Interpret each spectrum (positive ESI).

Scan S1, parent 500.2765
55.0187 -> 14 "C3H3O+"
55.0550 -> 21 "C4H7+"
57.0343 -> 25 "C3H5O+"
67.0550 -> 73 "C5H7+"
69.0706 -> 12 "C5H9+"
79.0548 -> 55 "C6H7+"
81.0707 -> 28 "C6H9+"
91.0547 -> 52 "C7H7+"
93.0704 -> 38 "C7H9+"
95.0861 -> 25 "C7H11+"
105.0704 -> 22 "C8H9+"
107.0859 -> 17 "C8H11+"
117.0701 -> 19 "C9H9+"
119.0858 -> 17 "C9H11+"
129.0549 -> 10 "C6H9O3+"
131.0855 -> 15 "C10H11+"
359.2575 -> 100 "C23H35O3+ loss of C2H8NO4P"
500.2769 -> 75 "C25H43NO7P+ precursor"
-> Lipid: LPE 20:5 (C25H42NO7P, [M+H]+). Elutes at 531 s.

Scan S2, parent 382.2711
55.0551 -> 22 "C4H7+"
56.0502 -> 9 "C3H6N+"
57.0706 -> 9 "C4H9+"
60.0452 -> 4 "C2H6NO+"
67.0549 -> 15 "C5H7+"
69.0706 -> 17 "C5H9+"
70.0658 -> 17 "C4H8N+"
81.0707 -> 19 "C6H9+"
83.0860 -> 7 "C6H11+"
84.0813 -> 6 "C5H10N+"
95.0861 -> 18 "C7H11+"
97.1015 -> 5 "C7H13+"
143.9690 -> 4
266.2827 -> 21
284.2948 -> 74 "C18H38NO+ loss of H3PO4"
346.3315 -> 5
364.2592 -> 6
382.2705 -> 100 "C18H41NO5P+ precursor"
-> Level 3: related to SPBP 17:0;O2, with +CH2 (+14.0157 Da). Formula C18H40NO5P, [M+H]+. The link is tentative. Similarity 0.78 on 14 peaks. Elutes at 549 s.

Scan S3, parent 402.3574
57.0707 -> 40 "C4H9+"
68.8850 -> 10
69.0707 -> 6 "C5H9+"
71.0863 -> 13 "C5H11+"
73.0288 -> 5 "C3H5O2+"
79.0547 -> 4 "C6H7+"
95.0858 -> 5 "C7H11+"
98.0101 -> 5
108.0574 -> 5
283.2628 -> 100 "C18H35O2+ loss of C5H13NO2"
313.7360 -> 6
318.1372 -> 5
348.6926 -> 5
402.3574 -> 71 "C23H48NO4+ precursor"
-> Composition C23H48NO4+; not identified further. Elutes at 582 s.

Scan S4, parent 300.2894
55.0550 -> 1
57.0707 -> 18 "C4H9+"
58.0659 -> 64 "C3H8N+"
71.0863 -> 8 "C5H11+"
85.1017 -> 3 "C6H13+"
104.0710 -> 26 "C4H10NO2+ loss of C14H28"
191.1873 -> 1
300.2893 -> 100 "C18H38NO2+ precursor"
-> Composition C18H38NO2+; not identified further. Elutes at 584 s.
Possible structures (probability): 0.06 laurcetium, CCCCCCCCCCCC[N+](C)(C)CC(=O)OCC as [M]+; 0.04 carboxymethyl-dimethyl-tetradecylazanium, CCCCCCCCCCCCCC[N+](C)(C)CC(=O)O as [M+H]+; 0.90 something else

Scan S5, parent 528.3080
53.0394 -> 12 "C4H5+"
55.0550 -> 18 "C4H7+"
57.0343 -> 18 "C3H5O+"
67.0550 -> 65 "C5H7+"
69.0705 -> 16 "C5H9+"
79.0549 -> 43 "C6H7+"
81.0705 -> 41 "C6H9+"
91.0549 -> 52 "C7H7+"
93.0704 -> 36 "C7H9+"
95.0860 -> 22 "C7H11+"
105.0703 -> 25 "C8H9+"
107.0859 -> 14 "C8H11+"
117.0698 -> 10 "C9H9+"
119.0861 -> 9 "C9H11+"
121.1015 -> 13 "C9H13+"
133.1019 -> 8 "C10H13+"
387.2893 -> 100 "C25H39O3+ loss of C2H8NO4P"
528.3085 -> 87 "C27H47NO7P+ precursor"
-> Lipid: LPE 22:5 (C27H46NO7P, [M+H]+). The chain is known only by its carbons and double bonds. Elutes at 602 s.

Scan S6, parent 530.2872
55.0187 -> 17 "C3H3O+"
55.0550 -> 15 "C4H7+"
57.0343 -> 82 "C3H5O+"
67.0550 -> 42 "C5H7+"
69.0706 -> 16 "C5H9+"
79.0549 -> 34 "C6H7+"
81.0705 -> 29 "C6H9+"
91.0547 -> 48 "C7H7+"
93.0703 -> 22 "C7H9+"
95.0862 -> 18 "C7H11+"
103.0394 -> 51 "C4H7O3+"
105.0703 -> 23 "C8H9+"
107.0858 -> 11 "C8H11+"
117.0703 -> 11 "C9H9+"
119.0859 -> 21 "C9H11+"
157.0498 -> 13 "C7H9O4+"
389.2685 -> 100 "C24H37O4+ loss of C2H8NO4P"
530.2872 -> 88 "C26H45NO8P+ precursor"
-> Composition C26H45NO8P+; not identified further. Elutes at 629 s.

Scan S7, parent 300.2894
55.0551 -> 21 "C4H7+"
57.0707 -> 31 "C4H9+"
67.0548 -> 10 "C5H7+"
69.0706 -> 42 "C5H9+"
71.0863 -> 13 "C5H11+"
81.0704 -> 11 "C6H9+"
83.0862 -> 26 "C6H11+"
95.0859 -> 12 "C7H11+"
97.0654 -> 8 "C6H9O+"
97.1017 -> 17 "C7H13+"
100.0761 -> 7 "C5H10NO+"
109.1014 -> 8 "C8H13+ loss of C10H25NO2"
111.1170 -> 10 "C8H15+ loss of C10H23NO2"
114.0917 -> 7 "C6H12NO+ loss of C12H26O"
135.1166 -> 8 "C10H15+ loss of C8H23NO2"
247.2410 -> 7
265.2518 -> 12
282.2789 -> 100 "C18H36NO+ loss of H2O"
-> Composition C18H38NO2+; not identified further. Elutes at 668 s.

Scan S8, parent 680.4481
60.0816 -> 19 "C3H10N+"
71.0736 -> 7
86.0970 -> 56 "C5H12N+"
98.9847 -> 3
104.1072 -> 5 "C5H14NO+"
124.9999 -> 27 "C2H6O4P+"
184.0732 -> 100 "C5H15NO4P+"
680.4484 -> 25 "C34H67NO10P+ precursor"
-> Composition C34H67NO10P+; not identified further. Class: Glycerophospholipids. Elutes at 745 s.

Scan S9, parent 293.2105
55.0186 -> 9 "C3H3O+"
55.0550 -> 26 "C4H7+"
67.0549 -> 8 "C5H7+"
79.0551 -> 9 "C6H7+"
81.0705 -> 15 "C6H9+"
83.0863 -> 11 "C6H11+"
91.0546 -> 10 "C7H7+"
93.0705 -> 11 "C7H9+"
95.0496 -> 100 "C6H7O+ loss of C12H22O2"
95.0859 -> 12 "C7H11+ loss of C11H18O3"
119.0855 -> 8 "C9H11+ loss of C9H18O3"
121.1014 -> 8 "C9H13+ loss of C9H16O3"
145.1003 -> 9
149.0959 -> 12 "C10H13O+ loss of C8H16O2"
163.1113 -> 17 "C11H15O+ loss of C7H14O2"
223.1327 -> 27 "C13H19O3+ loss of C5H10"
275.2007 -> 17 "C18H27O2+ loss of H2O"
293.2105 -> 85 "C18H29O3+ precursor"
-> Composition C18H29O3+; not identified further. Elutes at 769 s.

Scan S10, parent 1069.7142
56.0502 -> 2
57.0707 -> 6 "C4H9+"
60.0816 -> 10 "C3H10N+"
71.0736 -> 6
71.0862 -> 4
85.1016 -> 3
86.0969 -> 28 "C5H12N+"
104.1073 -> 100 "C5H14NO+"
146.9817 -> 16 "C2H5NaO4P+"
341.3041 -> 6
487.2791 -> 34
546.3541 -> 4
-> Composition C52H108N2NaO14P2+; not identified further. Elutes at 773 s.

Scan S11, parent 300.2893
57.0707 -> 15 "C4H9+"
62.0608 -> 100 "C2H8NO+"
67.0550 -> 3 "C5H7+"
69.0705 -> 2 "C5H9+"
71.0863 -> 6 "C5H11+"
81.0705 -> 2 "C6H9+"
85.1019 -> 2 "C6H13+"
95.0860 -> 4 "C7H11+"
283.2626 -> 4
300.2893 -> 31 "C18H38NO2+ precursor"
-> [M+H]+, C18H37NO2, C(CCCCCCCCCC)CCCCC(=O)NCCO, Palmitoylethanolamide [level 2] Chain, branch and double-bond positions are not determined. Elutes at 813 s.

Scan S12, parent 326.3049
55.0550 -> 14 "C4H7+"
57.0706 -> 16 "C4H9+"
62.0608 -> 100 "C2H8NO+"
67.0548 -> 7 "C5H7+"
69.0705 -> 14 "C5H9+"
81.0703 -> 10 "C6H9+"
83.0861 -> 8 "C6H11+"
116.9719 -> 9
139.9884 -> 6
186.2225 -> 7 "C12H28N+ loss of C8H12O2"
210.8842 -> 10
228.8938 -> 7
233.8998 -> 15
238.8787 -> 7
243.8860 -> 6
261.8948 -> 28
284.9102 -> 17
326.3066 -> 35 "C20H40NO2+ precursor"
-> Fragments are those of a N-acylethanolamine. Mass fits NAE 18:1, C20H39NO2, as [M+H]+. The chain is known only by its carbons and double bonds. Elutes at 827 s.

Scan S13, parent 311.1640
53.0394 -> 2
57.0708 -> 7 "C4H9+ (*C(C)(C)C)"
68.9980 -> 5 "C3HO2+"
105.0341 -> 3 "C7H5O+ benzoyl"
109.0653 -> 3 "C7H9O+ (*c1ccc(OC)cc1)"
135.0443 -> 74 "C8H7O2+ methylenedioxybenzyl or methoxybenzoyl"
146.0726 -> 2
161.0964 -> 100 "C11H13O+ (*C(=O)c1ccc(C(C)(C)C)cc1)"
177.0548 -> 7 "C10H9O3+ (*C(=O)CC(=O)c1ccc(OC)cc1)"
203.1064 -> 2 "C13H15O2+ (*C(=O)CC(=O)c1ccc(C(C)(C)C)cc1)"
311.1644 -> 93 "C20H23O3+ precursor"
-> Level 2: Avobenzone | C20H22O3 | [M+H]+ | CC(C)(C)c1ccc(C(=O)CC(=O)c2ccc(OC)cc2)cc1. Elutes at 830 s.

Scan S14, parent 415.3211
57.0709 -> 6 "C4H9+"
67.0550 -> 5 "C5H7+"
69.0708 -> 8 "C5H9+"
79.0549 -> 11 "C6H7+"
81.0707 -> 15 "C6H9+"
83.0500 -> 6 "C5H7O+"
91.0553 -> 6 "C7H7+"
93.0707 -> 7 "C7H9+"
95.0861 -> 11 "C7H11+"
97.0655 -> 66 "C6H9O+"
107.0861 -> 5 "C8H11+"
109.0655 -> 71 "C7H9O+"
109.1019 -> 7 "C8H13+"
119.0863 -> 7 "C9H11+"
121.1016 -> 6 "C9H13+"
253.1945 -> 5
271.2056 -> 7 "C19H27O+ loss of C8H16O2"
415.3219 -> 100 "C27H43O3+ precursor"
-> Composition C27H43O3+; not identified further. Elutes at 837 s.

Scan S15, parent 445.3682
55.0552 -> 53 "C4H7+"
57.0708 -> 48 "C4H9+"
67.0552 -> 25 "C5H7+"
69.0708 -> 73 "C5H9+"
71.0864 -> 21 "C5H11+"
79.0549 -> 12 "C6H7+"
81.0707 -> 41 "C6H9+"
83.0864 -> 45 "C6H11+"
85.1020 -> 11 "C6H13+"
93.0707 -> 24 "C7H9+"
95.0864 -> 32 "C7H11+"
97.1017 -> 22 "C7H13+"
107.0864 -> 14 "C8H11+"
109.1018 -> 11 "C8H13+"
121.1017 -> 12 "C9H13+"
139.0757 -> 63 "C8H11O2+"
307.2998 -> 14 "C21H39O+ loss of C8H10O2"
445.3686 -> 100 "C29H49O3+ precursor"
-> Composition C29H49O3+; not identified further. Elutes at 853 s.

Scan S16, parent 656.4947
57.0708 -> 9 "C4H9+"
67.0554 -> 2
69.0777 -> 3
71.0866 -> 4 "C5H11+"
73.0293 -> 100 "C3H5O2+"
87.0451 -> 3
89.0604 -> 41 "C4H9O2+"
130.0864 -> 3
133.0864 -> 13 "C6H13O3+"
252.8884 -> 3
279.7261 -> 2
472.1972 -> 2
656.4958 -> 46 "C33H70NO11+ precursor"
-> Likely formula C33H66O11 ([M+NH4]+, ion C33H70NO11+). Elutes at 861 s.
Possible structures for C33H66O11 [M+NH4]+ (probability): 0.05 CCCCCCCCCCCCCOCCOCCOCCOCCOCCOCCOCCOCCOCCC(=O)OC; 0.05 CCCCCCCCCCCCCOCCOCCOCCOCCOCCOCCOCCOCCOCCOC(C)=O; 0.03 CCCCCCCCCCOCCOCCOCCOCCOCCOCCOCCOCCOCCC(=O)OC(C)(C)C; 0.87 something else

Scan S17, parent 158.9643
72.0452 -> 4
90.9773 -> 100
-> Unassigned. Elutes at 921 s.

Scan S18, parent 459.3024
57.0708 -> 100 "C4H9+"
74.9126 -> 3
91.0546 -> 5 "C7H7+"
95.0497 -> 38
112.9091 -> 3
141.0095 -> 4
147.1172 -> 5 "C11H15+"
159.0206 -> 3
235.0521 -> 95 "C12H12O3P+"
285.7874 -> 3
291.1146 -> 78 "C16H20O3P+ loss of C12H24"
347.1770 -> 47 "C20H28O3P+ loss of C8H16"
368.2856 -> 3
403.2413 -> 33 "C24H36O3P+ loss of C4H8"
459.3024 -> 51 "C28H44O3P+ precursor"
-> Composition C28H44O3P+; not identified further. Elutes at 922 s.

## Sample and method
Sample origin: Mus musculus domesticus
Mass spectrometer: Q Exactive
Material: serum
Data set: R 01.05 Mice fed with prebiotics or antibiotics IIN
